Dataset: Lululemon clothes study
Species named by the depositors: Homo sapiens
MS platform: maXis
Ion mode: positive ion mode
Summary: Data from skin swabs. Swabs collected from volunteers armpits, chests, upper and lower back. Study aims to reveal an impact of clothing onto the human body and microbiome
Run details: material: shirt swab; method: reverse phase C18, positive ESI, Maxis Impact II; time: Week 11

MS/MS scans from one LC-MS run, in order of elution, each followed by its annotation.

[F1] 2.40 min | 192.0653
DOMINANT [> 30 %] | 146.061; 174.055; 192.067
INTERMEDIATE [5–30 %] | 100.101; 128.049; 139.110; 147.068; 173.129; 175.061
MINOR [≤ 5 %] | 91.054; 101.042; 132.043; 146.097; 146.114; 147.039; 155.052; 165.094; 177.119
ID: Ion formula C10H10NO3+; adduct and structure open. Likely class: Indoles and derivatives. Estimated probability 1.00.
Assigned peaks: 128.049 C9H6N+ (CH2O2 + H2O lost) | 146.061 C9H8NO+ (CH2O2 lost) | 174.055 C10H8NO2+ (H2O lost) | 192.067 C10H10NO3+ precursor

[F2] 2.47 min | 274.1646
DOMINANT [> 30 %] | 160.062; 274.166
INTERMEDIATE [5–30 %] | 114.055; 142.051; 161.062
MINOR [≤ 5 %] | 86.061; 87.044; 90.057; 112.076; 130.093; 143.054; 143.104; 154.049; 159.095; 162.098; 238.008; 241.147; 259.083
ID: Ion C13H24NO5+, likely [M+H]+ of C13H23NO5; structure open. Estimated probability 0.95.
Assigned peaks: 86.061 C4H8NO+ | 114.055 C5H8NO2+ | 142.051 C6H8NO3+ | 160.062 C6H10NO4+ | 274.166 C13H24NO5+ precursor
Candidates for C13H23NO5 [M+H]+, with the chance of each: 21% CCCCCC(=O)CC(NCCCC(=O)O)C(=O)O (in silico) | 79% something else

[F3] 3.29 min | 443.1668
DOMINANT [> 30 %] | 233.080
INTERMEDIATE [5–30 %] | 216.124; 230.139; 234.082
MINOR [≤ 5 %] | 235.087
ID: Ion formula C22H28NaO8+; adduct and structure open. Estimated probability 0.97.

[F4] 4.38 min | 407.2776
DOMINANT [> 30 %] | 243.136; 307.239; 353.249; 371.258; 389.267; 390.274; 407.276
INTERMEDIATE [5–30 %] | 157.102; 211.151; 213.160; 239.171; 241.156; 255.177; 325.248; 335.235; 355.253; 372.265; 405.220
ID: Ion formula C24H39O5+; adduct and structure open. Likely class: Steroids and steroid derivatives. Estimated probability 0.98.
Assigned peaks: 157.102 C12H13+ | 211.151 C16H19+ | 307.239 C23H31+ | 335.235 C24H31O+ (H8O4 lost) | 353.249 C24H33O2+ (3 H2O lost) | 371.258 C24H35O3+ (2 H2O lost) | 389.267 C24H37O4+ (H2O lost) | 407.276 C24H39O5+ precursor

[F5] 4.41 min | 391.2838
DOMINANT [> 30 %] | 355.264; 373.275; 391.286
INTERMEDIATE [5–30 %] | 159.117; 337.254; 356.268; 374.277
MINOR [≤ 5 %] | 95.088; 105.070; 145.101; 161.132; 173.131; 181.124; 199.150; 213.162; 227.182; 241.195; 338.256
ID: Ion formula C24H39O4+; adduct and structure open. Likely class: Steroids and steroid derivatives. Estimated probability 1.00.
Assigned peaks: 105.070 C8H9+ | 159.117 C12H15+ | 199.150 C15H19+ | 213.162 C16H21+ | 337.254 C24H33O+ (3 H2O lost) | 355.264 C24H35O2+ (2 H2O lost) | 373.275 C24H37O3+ (H2O lost) | 391.286 C24H39O4+ precursor

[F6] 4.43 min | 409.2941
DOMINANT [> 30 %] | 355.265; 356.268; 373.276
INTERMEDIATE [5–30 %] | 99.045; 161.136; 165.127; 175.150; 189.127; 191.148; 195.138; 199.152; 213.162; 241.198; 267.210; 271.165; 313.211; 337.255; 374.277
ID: Ion formula C24H41O5+; adduct and structure open. Likely class: Steroids and steroid derivatives. Estimated probability 1.00.
Assigned peaks: 99.045 C5H7O2+ | 165.127 C11H17O+ | 175.150 C13H19+ | 189.127 C13H17O+ | 195.138 C12H19O2+ | 213.162 C16H21+ | 337.255 C24H33O+ (H8O4 lost) | 355.265 C24H35O2+ (3 H2O lost) | 373.276 C24H37O3+ (2 H2O lost)
Candidates for C24H40O5 [M+H]+, with the chance of each: 10% cholic acid, CC(CCC(=O)O)C1CCC2C3C(O)CC4CC(O)CCC4(C)C3CC(O)C12C | 9% Muricholic acid, CC(CCC(=O)O)C1CCC2C3C(O)C(O)C4CC(O)CCC4(C)C3CCC12C | 3% 1,3,12-Trihydroxycholan-24-oic acid, CC(CCC(=O)O)C1CCC2C3CCC4CC(O)CC(O)C4(C)C3CC(O)C12C | 78% something else

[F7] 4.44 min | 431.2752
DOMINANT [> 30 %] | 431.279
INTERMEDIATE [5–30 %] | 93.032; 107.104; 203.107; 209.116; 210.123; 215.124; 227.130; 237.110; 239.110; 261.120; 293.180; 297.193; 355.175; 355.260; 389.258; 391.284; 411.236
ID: Ion formula C24H40NaO5+; adduct and structure open. Likely class: Steroids and steroid derivatives. Another ion of the same compound would help confirm this. Estimated probability 0.98.
Assigned peaks: 203.107 C13H15O2+ | 215.124 C9H20NaO4+ | 227.130 C12H19O4+ | 431.279 C24H40NaO5+ precursor

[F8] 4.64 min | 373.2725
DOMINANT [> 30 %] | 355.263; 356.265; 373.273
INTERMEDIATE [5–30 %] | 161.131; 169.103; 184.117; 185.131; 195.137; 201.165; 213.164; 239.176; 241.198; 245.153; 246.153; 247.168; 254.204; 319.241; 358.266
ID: Ion formula C24H37O3+; adduct and structure open. Estimated probability 0.97.
Assigned peaks: 161.131 C12H17+ | 169.103 C13H13+ | 185.131 C14H17+ | 195.137 C12H19O2+ | 201.165 C15H21+ | 213.164 C16H21+ | 241.198 C18H25+ | 245.153 C16H21O2+ | 247.168 C16H23O2+ | 319.241 C24H31+ (3 H2O lost) | 355.263 C24H35O2+ (H2O lost) | 373.273 C24H37O3+ precursor

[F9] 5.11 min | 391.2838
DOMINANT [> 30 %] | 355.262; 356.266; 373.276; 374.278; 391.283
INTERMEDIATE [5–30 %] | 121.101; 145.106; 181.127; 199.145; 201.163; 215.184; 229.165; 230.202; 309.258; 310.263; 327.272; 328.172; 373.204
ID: Ion formula C24H39O4+; adduct and structure open. Likely class: Steroids and steroid derivatives. Estimated probability 1.00.
Assigned peaks: 121.101 C9H13+ | 201.163 C15H21+ | 309.258 C23H33+ (CH6O4 lost) | 327.272 C23H35O+ (CH2O2 + H2O lost) | 355.262 C24H35O2+ (2 H2O lost) | 373.276 C24H37O3+ (H2O lost) | 391.283 C24H39O4+ precursor
Candidates for C24H38O4 [M+H]+, with the chance of each: 5% 3a,7k-chenodeoxy-cholic-acid, CC(CCC(=O)O)C1CCC2C3C(=O)CC4CC(O)CCC4(C)C3CCC12C | 4% 3beta-Hydroxy-11-oxo-5beta-cholan-24-oic Acid, CC(CCC(=O)O)C1CCC2C3CCC4CC(O)CCC4(C)C3C(=O)CC12C | 3% 12alpha-hydroxy-3-oxo-5beta-cholan-24-oate, CC(CCC(=O)O)C1CCC2C3CCC4CC(=O)CCC4(C)C3CC(O)C12C | 88% something else

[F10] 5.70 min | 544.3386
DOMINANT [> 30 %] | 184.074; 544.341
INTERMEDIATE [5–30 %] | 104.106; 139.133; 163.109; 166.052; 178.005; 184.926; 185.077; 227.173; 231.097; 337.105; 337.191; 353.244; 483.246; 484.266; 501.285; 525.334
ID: Lipid: LPC 20:4 (C28H50NO7P, [M+H]+). Double-bond position and branching are not determined.
Assigned peaks: 104.106 C5H14NO+ | 166.052 C8H8NO3+ | 231.097 C7H20O6P+ | 337.191 C19H30O3P+ | 353.244 C17H38O5P+ | 544.341 C28H51NO7P+ precursor

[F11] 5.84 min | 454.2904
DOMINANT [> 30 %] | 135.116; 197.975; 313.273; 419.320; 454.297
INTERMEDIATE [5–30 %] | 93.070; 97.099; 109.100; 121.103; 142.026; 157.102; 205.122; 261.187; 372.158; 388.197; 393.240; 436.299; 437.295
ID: Level 3: LPE 16:0 | C21H44NO7P | [M+H]+.
Assigned peaks: 93.070 C7H9+ | 97.099 C7H13+ | 109.100 C8H13+ | 121.103 C9H13+ | 135.116 C10H15+ | 142.026 C2H9NO4P+ | 157.102 C12H13+ | 205.122 C13H17O2+ | 313.273 C19H37O3+ | 393.240 C19H38O6P+ (C2H7NO lost) | 454.297 C21H45NO7P+ precursor

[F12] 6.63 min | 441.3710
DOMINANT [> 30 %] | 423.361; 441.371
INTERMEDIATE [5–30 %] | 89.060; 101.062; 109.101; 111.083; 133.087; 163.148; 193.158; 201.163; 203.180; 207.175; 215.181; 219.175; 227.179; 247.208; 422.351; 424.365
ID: Ion formula C30H49O2+; adduct and structure open. Estimated probability 1.00.
Assigned peaks: 109.101 C8H13+ | 163.148 C12H19+ | 193.158 C13H21O+ | 201.163 C15H21+ | 203.180 C15H23+ | 207.175 C14H23O+ | 215.181 C16H23+ | 219.175 C15H23O+ | 227.179 C17H23+ | 247.208 C17H27O+ | 423.361 C30H47O+ (H2O lost) | 441.371 C30H49O2+ precursor

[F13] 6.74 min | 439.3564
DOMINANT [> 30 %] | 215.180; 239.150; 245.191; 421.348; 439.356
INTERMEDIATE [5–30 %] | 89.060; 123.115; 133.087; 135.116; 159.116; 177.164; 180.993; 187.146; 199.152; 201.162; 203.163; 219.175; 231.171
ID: Ion formula C30H47O2+; adduct and structure open. Estimated probability 0.95.
Assigned peaks: 123.115 C9H15+ | 135.116 C10H15+ | 159.116 C12H15+ | 177.164 C13H21+ | 201.162 C15H21+ | 215.180 C16H23+ | 219.175 C15H23O+ | 245.191 C17H25O+ | 421.348 C30H45O+ (H2O lost) | 439.356 C30H47O2+ precursor

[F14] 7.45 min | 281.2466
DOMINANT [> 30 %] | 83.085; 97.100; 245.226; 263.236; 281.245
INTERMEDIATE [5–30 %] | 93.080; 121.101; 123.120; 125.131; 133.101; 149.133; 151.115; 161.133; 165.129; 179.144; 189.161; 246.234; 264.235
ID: Ion formula C18H33O2+; adduct and structure open. Estimated probability 1.00.
Assigned peaks: 83.085 C6H11+ | 97.100 C7H13+ | 121.101 C9H13+ | 125.131 C9H17+ | 133.101 C10H13+ | 149.133 C11H17+ | 165.129 C11H17O+ | 179.144 C12H19O+ | 245.226 C18H29+ (2 H2O lost) | 263.236 C18H31O+ (H2O lost) | 281.245 C18H33O2+ precursor

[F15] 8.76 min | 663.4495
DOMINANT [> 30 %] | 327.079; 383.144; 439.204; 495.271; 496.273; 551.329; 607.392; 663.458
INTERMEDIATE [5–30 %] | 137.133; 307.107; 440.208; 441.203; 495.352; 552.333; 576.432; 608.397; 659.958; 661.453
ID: [M+H]+ of C42H63O4P. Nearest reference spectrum Tris(2,4-di-tert-butylphenyl)phosphate, CC(C)(C)c1ccc(OP(=O)(Oc2ccc(C(C)(C)C)cc2C(C)(C)C)Oc2ccc(C(C)(C)C)cc2C(C)(C)C)c(C(C)(C)C)c1; the fit is partial, so an isomer is as likely. Compound class: Organic acids and derivatives > Organic phosphoric acids and derivatives.
Assigned peaks: 383.144 C22H24O4P+ | 439.204 C26H32O4P+ | 495.271 C30H40O4P+ | 551.329 C34H48O4P+ | 607.392 C38H56O4P+ (C4H8 lost)
